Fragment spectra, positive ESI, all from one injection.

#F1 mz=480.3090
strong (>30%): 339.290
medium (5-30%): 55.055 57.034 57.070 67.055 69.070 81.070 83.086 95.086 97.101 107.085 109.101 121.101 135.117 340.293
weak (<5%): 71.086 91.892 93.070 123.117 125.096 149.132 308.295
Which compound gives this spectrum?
LPE 18:1, C23H46NO7P, [M+H]+; lysophosphatidylethanolamine by its class-specific fragments. Double-bond position and branching are not determined. RT 305 s.
Assigned peaks: 339.290 = C21H39O3+ (loss of C2H8NO4P) | 308.295 = C20H38NO+ (loss of C3H9O6P) | 135.117 = C10H15+ | 123.117 = C9H15+ | 121.101 = C9H13+ | 109.101 = C8H13+ | 107.085 = C8H11+ | 97.101 = C7H13+ | 95.086 = C7H11+ | 93.070 = C7H9+ | 83.086 = C6H11+ | 81.070 = C6H9+ | 69.070 = C5H9+ | 67.055 = C5H7+ | 57.070 = C4H9+ | 57.034 = C3H5O+ | 55.055 = C4H7+

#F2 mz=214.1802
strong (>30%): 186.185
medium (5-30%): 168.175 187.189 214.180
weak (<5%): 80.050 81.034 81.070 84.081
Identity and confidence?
Composition C12H24NO2+; not identified further. (p = 0.99). RT 259 s.
Assigned peaks: 214.180 = C12H24NO2+ precursor | 186.185 = C11H24NO+ (loss of CO) | 168.175 = C11H22N+ (loss of CH2O2) | 81.070 = C6H9+ (loss of C6H15NO2) | 80.050 = C5H6N+ (loss of C7H18O2)

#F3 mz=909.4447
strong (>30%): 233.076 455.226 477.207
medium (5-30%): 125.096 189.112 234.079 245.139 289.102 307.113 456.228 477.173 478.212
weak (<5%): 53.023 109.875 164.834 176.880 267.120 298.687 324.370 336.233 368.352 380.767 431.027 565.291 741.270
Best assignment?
Unknown. RT 232 s.

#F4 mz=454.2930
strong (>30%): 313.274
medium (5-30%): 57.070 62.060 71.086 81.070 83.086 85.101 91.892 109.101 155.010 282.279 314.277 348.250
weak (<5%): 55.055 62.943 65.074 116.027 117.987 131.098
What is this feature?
Level 3: LPE 16:0 | C21H44NO7P | [M+H]+. The spectrum gives chain length, not branching or attachment site. RT 303 s.
Assigned peaks: 313.274 = C19H37O3+ (loss of C2H8NO4P) | 282.279 = C18H36NO+ (loss of C3H9O6P) | 155.010 = C3H8O5P+ | 109.101 = C8H13+ | 85.101 = C6H13+ | 83.086 = C6H11+ | 81.070 = C6H9+ | 71.086 = C5H11+ | 62.060 = C2H8NO+ | 57.070 = C4H9+

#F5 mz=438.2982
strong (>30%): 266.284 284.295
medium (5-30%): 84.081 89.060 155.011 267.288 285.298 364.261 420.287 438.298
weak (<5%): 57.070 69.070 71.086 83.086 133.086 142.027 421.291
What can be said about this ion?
Level 3: C21H44NO6P | [M+H]+ | LPE O-16:1 or isomer. (ether lysophosphatidylethanolamine). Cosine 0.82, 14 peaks. RT 311 s.
Assigned peaks: 438.298 = C21H45NO6P+ precursor | 420.287 = C21H43NO5P+ (loss of H2O) | 364.261 = C18H39NO4P+ (loss of C3H6O2) | 284.295 = C18H38NO+ (loss of C3H7O5P) | 266.284 = C18H36N+ (loss of C3H9O6P) | 155.011 = C3H8O5P+ | 142.027 = C2H9NO4P+ | 84.081 = C5H10N+ | 83.086 = C6H11+

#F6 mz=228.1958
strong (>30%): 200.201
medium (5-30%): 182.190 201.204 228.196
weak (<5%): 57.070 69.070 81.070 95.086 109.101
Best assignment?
Composition C13H26NO2+; not identified further. (p = 1.00). RT 279 s.
Assigned peaks: 228.196 = C13H26NO2+ precursor | 200.201 = C12H26NO+ (loss of CO) | 182.190 = C12H24N+ (loss of CH2O2) | 81.070 = C6H9+ (loss of C7H17NO2) | 57.070 = C4H9+ (loss of C9H17NO2)

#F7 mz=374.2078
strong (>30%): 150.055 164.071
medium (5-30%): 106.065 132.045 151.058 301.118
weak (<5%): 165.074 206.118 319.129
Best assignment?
Likely formula C20H24N2O4 ([M+NH4]+, ion C20H28N3O4+). Class: Benzene and substituted derivatives. (p = 0.98). RT 299 s.
Structure candidates for C20H24N2O4 [M+NH4]+, most likely first: COC(=O)Nc1ccc(Cc2ccc(NC(=O)OC(C)(C)C)cc2)cc1 (in silico): 10% | CCCCOC(=O)Nc1ccc(Cc2ccc(NC(=O)OC)cc2)cc1: 5% | something else: 85%
Assigned peaks: 301.118 = C16H17N2O4+ (loss of C4H11N) | 206.118 = C12H16NO2+ (loss of C8H12N2O2) | 164.071 = C9H10NO2+ | 150.055 = C8H8NO2+ | 132.045 = C8H6NO+ | 106.065 = C7H8N+

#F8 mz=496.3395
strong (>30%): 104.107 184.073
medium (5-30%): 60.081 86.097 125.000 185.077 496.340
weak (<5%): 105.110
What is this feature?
Fragments are those of a lysophosphatidylcholine. Mass fits LPC 16:0, C24H50NO7P, as [M+H]+. The spectrum gives chain length, not branching or attachment site. RT 309 s.
Assigned peaks: 496.340 = C24H51NO7P+ precursor | 184.073 = C5H15NO4P+ | 125.000 = C2H6O4P+ | 104.107 = C5H14NO+ | 86.097 = C5H12N+ | 60.081 = C3H10N+

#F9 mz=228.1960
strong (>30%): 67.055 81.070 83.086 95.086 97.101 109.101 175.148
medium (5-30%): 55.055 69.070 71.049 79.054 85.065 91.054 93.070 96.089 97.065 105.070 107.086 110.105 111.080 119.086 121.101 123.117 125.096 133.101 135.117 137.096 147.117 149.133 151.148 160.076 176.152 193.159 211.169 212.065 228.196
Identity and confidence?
Composition C13H26NO2+; not identified further. Class: Fatty Acyls. (p = 1.00). RT 234 s.
Assigned peaks: 228.196 = C13H26NO2+ precursor | 211.169 = C13H23O2+ (loss of NH3) | 193.159 = C13H21O+ (loss of H2O + NH3) | 175.148 = C13H19+ (loss of 2 H2O + NH3) | 151.148 = C11H19+ (loss of C2H7NO2) | 149.133 = C11H17+ (loss of C2H9NO2) | 147.117 = C11H15+ (loss of C2H11NO2) | 135.117 = C10H15+ (loss of C3H11NO2) | 133.101 = C10H13+ (loss of C3H13NO2) | 125.096 = C8H13O+ (loss of C5H13NO) | 123.117 = C9H15+ (loss of C4H11NO2) | 121.101 = C9H13+ (loss of C4H13NO2) | 119.086 = C9H11+ (loss of C4H15NO2) | 111.080 = C7H11O+ (loss of C6H15NO) | 109.101 = C8H13+ (loss of C5H13NO2) | 107.086 = C8H11+ (loss of C5H15NO2) | 105.070 = C8H9+ (loss of C5H17NO2) | 97.101 = C7H13+ (loss of C6H13NO2) | 97.065 = C6H9O+ (loss of C7H17NO) | 95.086 = C7H11+ (loss of C6H15NO2) | 93.070 = C7H9+ (loss of C6H17NO2) | 91.054 = C7H7+ (loss of C6H19NO2) | 85.065 = C5H9O+ (loss of C8H17NO) | 83.086 = C6H11+ (loss of C7H15NO2) | 81.070 = C6H9+ (loss of C7H17NO2) | 79.054 = C6H7+ (loss of C7H19NO2) | 71.049 = C4H7O+ (loss of C9H19NO) | 69.070 = C5H9+ (loss of C8H17NO2) | 67.055 = C5H7+ (loss of C8H19NO2) | 55.055 = C4H7+ (loss of C9H19NO2)

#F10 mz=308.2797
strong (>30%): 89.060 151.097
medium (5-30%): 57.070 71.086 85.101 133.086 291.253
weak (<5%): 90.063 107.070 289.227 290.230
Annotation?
Likely formula C16H34O4 ([M+NH4]+, ion C16H38NO4+). Class: Organooxygen compounds. (p = 0.97). RT 312 s.
Structure candidates for C16H34O4 [M+NH4]+, most likely first: 2-[2-(2-decoxyethoxy)ethoxy]ethanol, CCCCCCCCCCOCCOCCOCCO: 49% | 2-[2-[2-(8-methylnonoxy)ethoxy]ethoxy]ethanol, CC(C)CCCCCCCOCCOCCOCCO: 14% | 2-[2-[2-(3-methylnonoxy)ethoxy]ethoxy]ethanol, CCCCCCC(C)CCOCCOCCOCCO: 6% | 2-[2-[2-(7-methylnonoxy)ethoxy]ethoxy]ethanol, CCC(C)CCCCCCOCCOCCOCCO: 4% | something else: 27%
Assigned peaks: 291.253 = C16H35O4+ (loss of NH3) | 151.097 = C6H15O4+ (loss of C10H23N) | 107.070 = C4H11O3+ | 85.101 = C6H13+ | 71.086 = C5H11+ | 57.070 = C4H9+

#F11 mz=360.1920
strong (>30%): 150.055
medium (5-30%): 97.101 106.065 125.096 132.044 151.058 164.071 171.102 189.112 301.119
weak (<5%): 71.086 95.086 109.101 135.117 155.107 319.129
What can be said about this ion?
Likely formula C19H22N2O4 ([M+NH4]+, ion C19H26N3O4+). Class: Benzene and substituted derivatives. (p = 0.94). RT 280 s.
Structure candidates for C19H22N2O4 [M+NH4]+, most likely first: COC(=O)Nc1ccc(Cc2ccc(NC(=O)OC(C)C)cc2)cc1 (in silico): 21% | CCCOC(=O)Nc1ccc(Cc2ccc(NC(=O)OC)cc2)cc1: 5% | something else: 74%
Assigned peaks: 301.119 = C16H17N2O4+ (loss of C3H9N) | 189.112 = C9H17O4+ (loss of C10H9N3) | 171.102 = C9H15O3+ (loss of C10H11N3O) | 164.071 = C9H10NO2+ (loss of C10H16N2O2) | 155.107 = C9H15O2+ | 150.055 = C8H8NO2+ | 132.044 = C8H6NO+ | 125.096 = C8H13O+ | 106.065 = C7H8N+ | 97.101 = C7H13+ | 95.086 = C7H11+

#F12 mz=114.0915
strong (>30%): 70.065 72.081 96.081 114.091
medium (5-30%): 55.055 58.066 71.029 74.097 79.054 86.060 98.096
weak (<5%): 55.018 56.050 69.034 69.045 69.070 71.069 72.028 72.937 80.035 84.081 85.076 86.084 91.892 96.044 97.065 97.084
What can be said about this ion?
Composition C6H12NO+; not identified further. (p = 1.00). RT 286 s.
Assigned peaks: 114.091 = C6H12NO+ precursor | 97.065 = C6H9O+ (loss of NH3) | 96.081 = C6H10N+ (loss of H2O) | 86.060 = C4H8NO+ (loss of C2H4) | 84.081 = C5H10N+ (loss of CH2O) | 79.054 = C6H7+ (loss of H2O + NH3) | 72.081 = C4H10N+ (loss of C2H2O) | 70.065 = C4H8N+ (loss of C2H4O) | 69.070 = C5H9+ (loss of CH3NO) | 69.034 = C4H5O+ (loss of C2H7N) | 58.066 = C3H8N+ (loss of C3H4O) | 56.050 = C3H6N+ (loss of C3H6O) | 55.055 = C4H7+ (loss of C2H5NO)

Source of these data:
Organism or sample type: Homo sapiens
Acquired on: Q Exactive
This injection: material: human milk
